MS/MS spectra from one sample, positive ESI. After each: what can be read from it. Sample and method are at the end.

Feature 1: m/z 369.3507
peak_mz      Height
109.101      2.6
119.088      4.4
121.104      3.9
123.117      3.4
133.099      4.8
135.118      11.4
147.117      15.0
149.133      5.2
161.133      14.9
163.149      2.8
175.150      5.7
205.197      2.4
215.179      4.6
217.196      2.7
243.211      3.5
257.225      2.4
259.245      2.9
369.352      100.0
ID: Ion formula C27H45+; adduct and structure open. (p = 1.00). Eluted at 358 s.
Fragment ions: 369.352 precursor; 243.211 C18H27+; 217.196 C16H25+; 215.179 C16H23+; 161.133 C12H17+; 149.133 C11H17+; 147.117 C11H15+; 135.118 C10H15+; 123.117 C9H15+; 109.101 C8H13+

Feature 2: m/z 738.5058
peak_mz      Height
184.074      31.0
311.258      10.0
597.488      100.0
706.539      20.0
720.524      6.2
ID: Ion formula C41H73NO8P+; adduct and structure open. (p = 0.99). Eluted at 349 s.
Fragment ions: 597.488 C39H65O4+; 311.258 C19H35O3+; 184.074 C5H15NO4P+

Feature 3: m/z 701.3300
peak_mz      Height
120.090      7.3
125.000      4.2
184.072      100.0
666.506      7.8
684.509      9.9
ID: Best formula C35H41FN10O5 as [M+H]+; not identified further. Eluted at 346 s.

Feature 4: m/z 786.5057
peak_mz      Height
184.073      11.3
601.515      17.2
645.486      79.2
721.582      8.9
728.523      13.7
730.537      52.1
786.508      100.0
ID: Formula only (level 4): ion C45H73NO8P+; adduct uncertain. Eluted at 326 s.
Fragment ions: 786.508 precursor; 184.073 C5H15NO4P+

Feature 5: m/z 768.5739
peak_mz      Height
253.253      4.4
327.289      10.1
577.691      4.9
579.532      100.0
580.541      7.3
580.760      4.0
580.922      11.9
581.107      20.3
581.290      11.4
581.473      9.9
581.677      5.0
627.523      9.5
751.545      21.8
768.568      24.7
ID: PG 34:0, C40H79O10P, [M+NH4]+; phosphatidylglycerol (or its isomer BMP) by its class-specific fragments. Sum composition; the individual chains are not resolved. Eluted at 380 s.
Fragment ions: 768.568 precursor; 751.545 C40H80O10P+; 627.523 C37H71O7+; 579.532 C37H71O4+; 327.289 C20H39O3+; 253.253 C17H33O+

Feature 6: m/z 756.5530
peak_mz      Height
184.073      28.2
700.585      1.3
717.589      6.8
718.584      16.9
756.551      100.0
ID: Lipid: PC 34:3 (C42H78NO8P, [M+H]+). Only the total of carbons and double bonds is known. Eluted at 341 s.
Fragment ions: 756.551 precursor; 184.073 C5H15NO4P+

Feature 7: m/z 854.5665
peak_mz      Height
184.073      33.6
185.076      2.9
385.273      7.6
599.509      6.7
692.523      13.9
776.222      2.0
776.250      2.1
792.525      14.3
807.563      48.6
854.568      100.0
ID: Level 3: PC 42:10 | C50H80NO8P | [M+H]+. Only the total of carbons and double bonds is known. Eluted at 329 s.
Fragment ions: 854.568 precursor; 184.073 C5H15NO4P+

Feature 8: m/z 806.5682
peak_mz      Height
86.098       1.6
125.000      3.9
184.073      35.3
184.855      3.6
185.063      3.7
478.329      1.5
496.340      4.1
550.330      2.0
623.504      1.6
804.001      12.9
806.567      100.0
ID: Lipid: PC 38:6 (C46H80NO8P, [M+H]+). Only the total of carbons and double bonds is known. Eluted at 361 s.
Fragment ions: 806.567 precursor; 550.330 C30H49NO6P+; 478.329 C24H49NO6P+; 184.073 C5H15NO4P+; 125.000 C2H6O4P+

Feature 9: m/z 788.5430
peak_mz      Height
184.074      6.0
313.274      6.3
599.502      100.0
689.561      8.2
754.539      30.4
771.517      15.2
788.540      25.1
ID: Ion formula C42H79NO10P+; adduct and structure open. Class: Glycerophospholipids. (p = 0.97). Eluted at 324 s.
Fragment ions: 788.540 precursor; 771.517 C42H76O10P+; 599.502 C39H67O4+; 313.274 C19H37O3+; 184.074 C5H15NO4P+

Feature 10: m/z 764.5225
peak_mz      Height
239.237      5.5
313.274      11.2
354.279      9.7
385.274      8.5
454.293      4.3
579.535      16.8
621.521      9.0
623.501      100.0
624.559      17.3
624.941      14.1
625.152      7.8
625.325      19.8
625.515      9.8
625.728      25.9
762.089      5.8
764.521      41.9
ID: Lipid: PE 38:6 (C43H74NO8P, [M+H]+). Eluted at 374 s.
Fragment ions: 764.521 precursor; 621.521 C42H69O3+; 579.535 C37H71O4+; 354.279 C24H36NO+; 313.274 C19H37O3+; 239.237 C16H31O+

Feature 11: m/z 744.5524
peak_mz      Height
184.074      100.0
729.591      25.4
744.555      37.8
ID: Ion formula C41H79NO8P+; adduct and structure open. (p = 0.99). Eluted at 354 s.
Fragment ions: 744.555 precursor; 184.074 C5H15NO4P+

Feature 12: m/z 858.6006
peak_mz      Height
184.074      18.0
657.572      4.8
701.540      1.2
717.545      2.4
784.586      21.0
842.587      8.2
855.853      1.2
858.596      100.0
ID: Fragments are those of a phosphatidylcholine. Mass fits PC 42:8, C50H84NO8P, as [M+H]+. Only the total of carbons and double bonds is known. Eluted at 380 s.
Fragment ions: 858.596 precursor; 842.587 C50H83O8P+•; 184.074 C5H15NO4P+

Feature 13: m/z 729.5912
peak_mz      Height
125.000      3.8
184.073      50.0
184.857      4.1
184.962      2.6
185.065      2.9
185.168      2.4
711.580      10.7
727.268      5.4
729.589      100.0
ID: SM 36:2;O2, C41H81N2O6P, [M+H]+; sphingomyelin by its class-specific fragments. Eluted at 354 s.
Fragment ions: 729.589 precursor; 711.580 C41H80N2O5P+; 184.073 C5H15NO4P+; 125.000 C2H6O4P+

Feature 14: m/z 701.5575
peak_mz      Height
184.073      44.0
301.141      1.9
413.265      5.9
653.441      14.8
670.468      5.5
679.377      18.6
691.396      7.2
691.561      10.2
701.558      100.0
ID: sphingomyelin; SM 34:2;O2; C39H77N2O6P; [M+H]+. Eluted at 321 s.
Fragment ions: 701.558 precursor; 184.073 C5H15NO4P+

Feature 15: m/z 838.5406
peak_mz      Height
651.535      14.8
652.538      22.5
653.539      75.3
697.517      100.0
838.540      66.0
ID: PE 44:11, C49H76NO8P, [M+H]+; phosphatidylethanolamine by its class-specific fragments. Only the total of carbons and double bonds is known. Eluted at 352 s.
Fragment ions: 838.540 precursor; 651.535 C43H71O4+

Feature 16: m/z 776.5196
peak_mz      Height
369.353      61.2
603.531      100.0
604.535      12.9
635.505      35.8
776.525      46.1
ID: phosphatidylethanolamine; PE 39:7; C44H74NO8P; [M+H]+. Sum composition; the individual chains are not resolved. Eluted at 359 s.
Fragment ions: 776.525 precursor; 635.505 C42H67O4+; 369.353 C27H45+

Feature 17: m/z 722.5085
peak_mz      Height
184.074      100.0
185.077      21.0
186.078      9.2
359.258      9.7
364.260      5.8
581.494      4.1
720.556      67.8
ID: Ion formula C41H73NO7P+; adduct and structure open. (p = 0.99). Eluted at 369 s.
Fragment ions: 581.494 C39H65O3+; 364.260 C18H39NO4P+; 359.258 C23H35O3+; 184.074 C5H15NO4P+

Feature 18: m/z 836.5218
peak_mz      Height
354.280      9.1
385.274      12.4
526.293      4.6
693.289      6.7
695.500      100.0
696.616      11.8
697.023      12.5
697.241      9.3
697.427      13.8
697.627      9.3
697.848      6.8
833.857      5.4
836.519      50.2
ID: phosphatidylethanolamine; PE 44:12; C49H74NO8P; [M+H]+. Eluted at 336 s.
Fragment ions: 836.519 precursor; 697.427 C41H62O7P+; 354.280 C24H36NO+

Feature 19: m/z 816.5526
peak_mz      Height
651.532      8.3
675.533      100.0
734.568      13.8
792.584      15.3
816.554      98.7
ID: Level 3: PE 42:8 | C47H78NO8P | [M+H]+. Sum composition; the individual chains are not resolved. Eluted at 388 s.

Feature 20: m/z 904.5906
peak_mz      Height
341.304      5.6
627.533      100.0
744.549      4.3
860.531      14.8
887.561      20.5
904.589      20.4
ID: [M+NH4]+ of PI 38:4, C47H83O13P (rule-based lipid annotation). Eluted at 355 s.
Fragment ions: 904.589 precursor; 887.561 C47H84O13P+; 860.531 C44H79NO13P+; 627.533 C41H71O4+; 341.304 C21H41O3+

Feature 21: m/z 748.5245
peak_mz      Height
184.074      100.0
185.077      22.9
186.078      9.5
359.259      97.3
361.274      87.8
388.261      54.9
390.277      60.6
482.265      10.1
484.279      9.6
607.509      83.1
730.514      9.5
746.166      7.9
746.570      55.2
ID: Ion formula C43H75NO7P+; adduct and structure open. (p = 1.00). Eluted at 378 s.
Fragment ions: 730.514 C43H73NO6P+; 607.509 C41H67O3+; 482.265 C25H41NO6P+; 388.261 C20H39NO4P+; 361.274 C23H37O3+; 359.259 C23H35O3+; 184.074 C5H15NO4P+

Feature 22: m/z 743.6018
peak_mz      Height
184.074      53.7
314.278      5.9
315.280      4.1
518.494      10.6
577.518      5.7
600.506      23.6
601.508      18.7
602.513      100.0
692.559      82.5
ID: Fragments are those of a sphingomyelin. Mass fits SM 37:2;O2, C42H83N2O6P, as [M+H]+. Only the total of carbons and double bonds is known. Eluted at 377 s.
Fragment ions: 692.559 C41H77N2O4P+•; 518.494 C34H64NO2+; 184.074 C5H15NO4P+

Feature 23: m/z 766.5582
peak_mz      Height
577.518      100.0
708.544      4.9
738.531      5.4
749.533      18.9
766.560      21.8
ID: Fragments are those of a phosphatidylglycerol (or its isomer BMP). Mass fits PG 34:1, C40H77O10P, as [M+NH4]+. Eluted at 349 s.
Fragment ions: 766.560 precursor; 749.533 C40H78O10P+; 738.531 C38H77NO10P+; 577.518 C37H69O4+

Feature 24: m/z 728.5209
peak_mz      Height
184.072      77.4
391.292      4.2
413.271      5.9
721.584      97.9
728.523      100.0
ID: PC 32:3, C40H74NO8P, [M+H]+; phosphatidylcholine by its class-specific fragments. Sum composition; the individual chains are not resolved. Eluted at 326 s.
Fragment ions: 728.523 precursor; 184.072 C5H15NO4P+

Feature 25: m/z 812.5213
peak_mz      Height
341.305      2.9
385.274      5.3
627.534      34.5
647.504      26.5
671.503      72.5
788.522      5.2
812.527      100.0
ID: PE 42:10, C47H74NO8P, [M+H]+; phosphatidylethanolamine by its class-specific fragments. Eluted at 350 s.
Fragment ions: 812.527 precursor; 627.534 C41H71O4+; 341.305 C21H41O3+

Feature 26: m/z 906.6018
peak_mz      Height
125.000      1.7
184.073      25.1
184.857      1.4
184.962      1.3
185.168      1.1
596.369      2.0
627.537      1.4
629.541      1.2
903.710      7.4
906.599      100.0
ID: PC 46:12, C54H84NO8P, [M+H]+; phosphatidylcholine by its class-specific fragments. Eluted at 355 s.
Fragment ions: 906.599 precursor; 627.537 C41H71O4+; 596.369 C32H55NO7P+; 184.073 C5H15NO4P+; 125.000 C2H6O4P+

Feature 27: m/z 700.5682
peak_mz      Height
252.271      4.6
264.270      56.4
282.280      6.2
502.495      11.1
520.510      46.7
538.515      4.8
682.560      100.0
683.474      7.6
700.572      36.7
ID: [M+H]+ of HexCer 18:1;O2/16:0, C40H77NO8 (rule-based lipid annotation). Double-bond positions are not determined. Eluted at 368 s.
Fragment ions: 700.572 precursor; 682.560 C40H76NO7+; 520.510 C34H66NO2+; 282.280 C18H36NO+; 264.270 C18H34N+

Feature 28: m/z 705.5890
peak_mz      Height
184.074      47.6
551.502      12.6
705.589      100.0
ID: Lipid: SM 34:0;O2 (C39H81N2O6P, [M+H]+). Sum composition; the individual chains are not resolved. Eluted at 363 s.
Fragment ions: 705.589 precursor; 184.074 C5H15NO4P+

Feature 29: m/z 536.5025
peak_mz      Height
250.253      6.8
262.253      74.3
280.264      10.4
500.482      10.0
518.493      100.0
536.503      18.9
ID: Ion formula C34H66NO3+; adduct and structure open. (p = 1.00). Eluted at 376 s.
Fragment ions: 536.503 precursor; 518.493 C34H64NO2+; 500.482 C34H62NO+; 280.264 C18H34NO+; 262.253 C18H32N+; 250.253 C17H32N+

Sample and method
Sample origin: Mus musculus
Material: retinal tissue
Time: 1 year old
Genotype: wild type
Dataset: Metabolomics Workbench ST000682 - GNPS - Retinal tissue knockout to study efflux of cholesterol (AGCA1/G1 double KO - TY and LysM cre) - part II
